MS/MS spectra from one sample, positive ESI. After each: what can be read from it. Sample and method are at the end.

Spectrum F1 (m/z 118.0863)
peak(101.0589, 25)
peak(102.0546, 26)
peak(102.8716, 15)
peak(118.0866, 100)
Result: The ion is C5H12NO2+. Retention time: 132 s.
Peak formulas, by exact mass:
118.0866 precursor
102.0546 C4H8NO2+ (loss of CH4)
101.0589 C5H9O2+ (loss of NH3)

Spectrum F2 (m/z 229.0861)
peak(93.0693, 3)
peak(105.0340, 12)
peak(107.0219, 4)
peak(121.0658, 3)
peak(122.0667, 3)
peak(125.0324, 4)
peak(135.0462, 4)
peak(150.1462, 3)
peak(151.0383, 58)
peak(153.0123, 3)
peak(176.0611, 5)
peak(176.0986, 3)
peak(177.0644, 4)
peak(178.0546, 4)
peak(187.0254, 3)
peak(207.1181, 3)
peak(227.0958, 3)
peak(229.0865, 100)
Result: C14H13O3+; most likely C14H12O3 as [M+H]+. No structure assigned. Retention time: 172 s.
Peak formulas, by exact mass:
229.0865 precursor
151.0383 C8H7O3+ (loss of C6H6)
121.0658 C8H9O+ (loss of C6H4O2)
105.0340 C7H5O+ (loss of C7H8O2)
93.0693 C7H9+ (loss of C7H4O3)
Candidates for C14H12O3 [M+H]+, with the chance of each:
oxybenzone, COc1ccc(C(=O)c2ccccc2)c(O)c1: 0.32
(2-hydroxy-5-methoxyphenyl)-phenylmethanone, COc1ccc(O)c(C(=O)c2ccccc2)c1: 0.05
(4-hydroxy-3-methoxyphenyl)-phenylmethanone, COc1cc(C(=O)c2ccccc2)ccc1O: 0.03
other: 0.60

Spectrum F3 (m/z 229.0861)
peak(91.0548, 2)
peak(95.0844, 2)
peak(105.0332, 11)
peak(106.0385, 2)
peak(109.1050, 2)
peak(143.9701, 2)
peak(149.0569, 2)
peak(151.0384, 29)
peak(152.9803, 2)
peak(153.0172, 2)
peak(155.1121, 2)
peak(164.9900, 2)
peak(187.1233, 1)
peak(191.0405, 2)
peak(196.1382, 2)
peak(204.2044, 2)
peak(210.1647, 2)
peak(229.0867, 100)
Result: C14H13O3+; most likely C14H12O3 as [M+H]+. No structure assigned. Class: Benzene and substituted derivatives. Retention time: 221 s.
Peak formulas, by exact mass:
229.0867 precursor
151.0384 C8H7O3+ (loss of C6H6)
105.0332 C7H5O+ (loss of C7H8O2)
91.0548 C7H7+ (loss of C7H6O3)
Candidates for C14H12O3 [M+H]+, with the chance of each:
oxybenzone, COc1ccc(C(=O)c2ccccc2)c(O)c1: 0.32
other: 0.68

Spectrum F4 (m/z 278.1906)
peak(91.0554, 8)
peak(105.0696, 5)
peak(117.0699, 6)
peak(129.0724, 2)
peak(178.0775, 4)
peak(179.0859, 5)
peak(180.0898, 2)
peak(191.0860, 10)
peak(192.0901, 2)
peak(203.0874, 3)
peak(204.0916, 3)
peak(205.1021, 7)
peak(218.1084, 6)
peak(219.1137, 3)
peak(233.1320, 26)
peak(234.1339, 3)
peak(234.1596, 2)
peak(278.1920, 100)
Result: The ion is C20H24N+. Class: Dibenzocycloheptenes. Retention time: 252 s.
Peak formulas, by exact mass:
278.1920 precursor
233.1320 C18H17+ (loss of C2H7N)
205.1021 C16H13+ (loss of C4H11N)
191.0860 C15H11+ (loss of C5H13N)
179.0859 C14H11+ (loss of C6H13N)
117.0699 C9H9+ (loss of C11H15N)
105.0696 C8H9+ (loss of C12H15N)
91.0554 C7H7+ (loss of C13H17N)

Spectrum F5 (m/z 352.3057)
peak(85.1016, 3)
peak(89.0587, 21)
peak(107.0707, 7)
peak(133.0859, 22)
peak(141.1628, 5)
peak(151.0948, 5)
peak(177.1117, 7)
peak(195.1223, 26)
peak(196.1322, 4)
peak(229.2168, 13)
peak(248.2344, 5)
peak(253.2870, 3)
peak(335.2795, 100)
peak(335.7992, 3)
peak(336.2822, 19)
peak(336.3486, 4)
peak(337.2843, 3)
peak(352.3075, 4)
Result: C18H42NO5+; most likely C18H38O5 as [M+NH4]+. No structure assigned. Class: Organooxygen compounds. Retention time: 370 s.
Peak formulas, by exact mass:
352.3075 precursor
335.2795 C18H39O5+ (loss of NH3)
195.1223 C8H19O5+ (loss of C10H23N)
141.1628 C10H21+
107.0707 C4H11O3+
Candidates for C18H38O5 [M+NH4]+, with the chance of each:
2-[2-[2-(2-decoxyethoxy)ethoxy]ethoxy]ethanol, CCCCCCCCCCOCCOCCOCCOCCO: 0.49
2-[2-[2-[2-(2-methylnonoxy)ethoxy]ethoxy]ethoxy]ethanol, CCCCCCCC(C)COCCOCCOCCOCCO: 0.06
2-[2-[2-[2-(8-methylnonoxy)ethoxy]ethoxy]ethoxy]ethanol, CC(C)CCCCCCCOCCOCCOCCOCCO: 0.06
2-[2-[2-[2-(2-propylheptoxy)ethoxy]ethoxy]ethoxy]ethanol, CCCCCC(CCC)COCCOCCOCCOCCO: 0.04
other: 0.35

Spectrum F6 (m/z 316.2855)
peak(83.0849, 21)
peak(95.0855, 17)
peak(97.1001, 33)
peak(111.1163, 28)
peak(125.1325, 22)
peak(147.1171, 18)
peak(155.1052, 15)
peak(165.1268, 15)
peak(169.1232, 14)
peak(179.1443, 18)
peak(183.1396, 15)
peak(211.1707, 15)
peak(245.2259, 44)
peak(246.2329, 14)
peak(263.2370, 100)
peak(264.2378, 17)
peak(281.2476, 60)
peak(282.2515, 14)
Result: The ion is C18H38NO3+. Class: Fatty Acyls. Retention time: 381 s.
Peak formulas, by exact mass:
281.2476 C18H33O2+ (loss of H2O + NH3)
263.2370 C18H31O+ (loss of 2 H2O + NH3)
245.2259 C18H29+ (loss of H9NO3)
169.1232 C10H17O2+ (loss of C8H21NO)
165.1268 C11H17O+ (loss of C7H21NO2)
155.1052 C9H15O2+ (loss of C9H23NO)
147.1171 C11H15+ (loss of C7H23NO3)
125.1325 C9H17+ (loss of C9H21NO3)
111.1163 C8H15+
97.1001 C7H13+
95.0855 C7H11+
83.0849 C6H11+

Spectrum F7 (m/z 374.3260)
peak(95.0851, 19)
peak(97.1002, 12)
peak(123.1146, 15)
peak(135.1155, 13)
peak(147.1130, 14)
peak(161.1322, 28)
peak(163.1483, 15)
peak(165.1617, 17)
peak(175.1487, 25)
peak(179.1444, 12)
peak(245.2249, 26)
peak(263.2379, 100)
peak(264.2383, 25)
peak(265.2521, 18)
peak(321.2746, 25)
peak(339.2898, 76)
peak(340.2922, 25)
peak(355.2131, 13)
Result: The ion is C21H44NO4+. This ion alone may not settle the call. Retention time: 398 s.
Peak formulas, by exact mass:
339.2898 C21H39O3+ (loss of H2O + NH3)
265.2521 C18H33O+ (loss of C3H11NO3)
263.2379 C18H31O+ (loss of C3H13NO3)
245.2249 C18H29+ (loss of C3H15NO4)
179.1444 C12H19O+ (loss of C9H25NO3)
175.1487 C13H19+ (loss of C8H25NO4)
163.1483 C12H19+
161.1322 C12H17+
135.1155 C10H15+
97.1002 C7H13+
95.0851 C7H11+

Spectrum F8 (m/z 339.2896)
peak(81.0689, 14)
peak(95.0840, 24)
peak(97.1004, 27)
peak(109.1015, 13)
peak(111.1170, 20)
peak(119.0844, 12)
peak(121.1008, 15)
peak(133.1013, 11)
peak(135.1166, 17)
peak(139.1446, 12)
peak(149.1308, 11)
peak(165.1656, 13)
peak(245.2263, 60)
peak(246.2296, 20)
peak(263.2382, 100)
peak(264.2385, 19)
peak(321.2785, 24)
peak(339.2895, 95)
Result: The ion is C21H39O3+. Class: Fatty Acyls. Retention time: 399 s.
Peak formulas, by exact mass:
339.2895 precursor
321.2785 C21H37O2+ (loss of H2O)
263.2382 C18H31O+ (loss of C3H8O2)
245.2263 C18H29+ (loss of C3H10O3)
135.1166 C10H15+
133.1013 C10H13+
121.1008 C9H13+
119.0844 C9H11+
111.1170 C8H15+
109.1015 C8H13+
97.1004 C7H13+
95.0840 C7H11+
81.0689 C6H9+

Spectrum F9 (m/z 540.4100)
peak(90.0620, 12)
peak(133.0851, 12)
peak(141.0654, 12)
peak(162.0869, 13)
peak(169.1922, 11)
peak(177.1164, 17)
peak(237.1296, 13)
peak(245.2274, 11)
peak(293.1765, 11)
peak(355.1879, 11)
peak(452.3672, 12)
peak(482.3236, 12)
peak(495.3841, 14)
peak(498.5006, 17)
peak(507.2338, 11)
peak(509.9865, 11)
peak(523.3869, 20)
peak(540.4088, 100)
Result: Unassigned. Retention time: 444 s.

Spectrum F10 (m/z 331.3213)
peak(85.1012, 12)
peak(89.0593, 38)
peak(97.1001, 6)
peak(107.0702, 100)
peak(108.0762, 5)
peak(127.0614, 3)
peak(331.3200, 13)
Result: C20H43O3+; most likely C20H42O3 as [M+H]+. No structure assigned. Retention time: 503 s.
Peak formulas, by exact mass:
331.3200 precursor
107.0702 C4H11O3+
97.1001 C7H13+
85.1012 C6H13+
Candidates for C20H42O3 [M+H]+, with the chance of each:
2-(2-hexadecoxyethoxy)ethanol, CCCCCCCCCCCCCCCCOCCOCCO: 0.21
other: 0.79

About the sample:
Study organism: Homo sapiens
MS platform: maXis
Material: personal beauty product
Method: UPLC-Q-TOF maXis positive mode
Dataset: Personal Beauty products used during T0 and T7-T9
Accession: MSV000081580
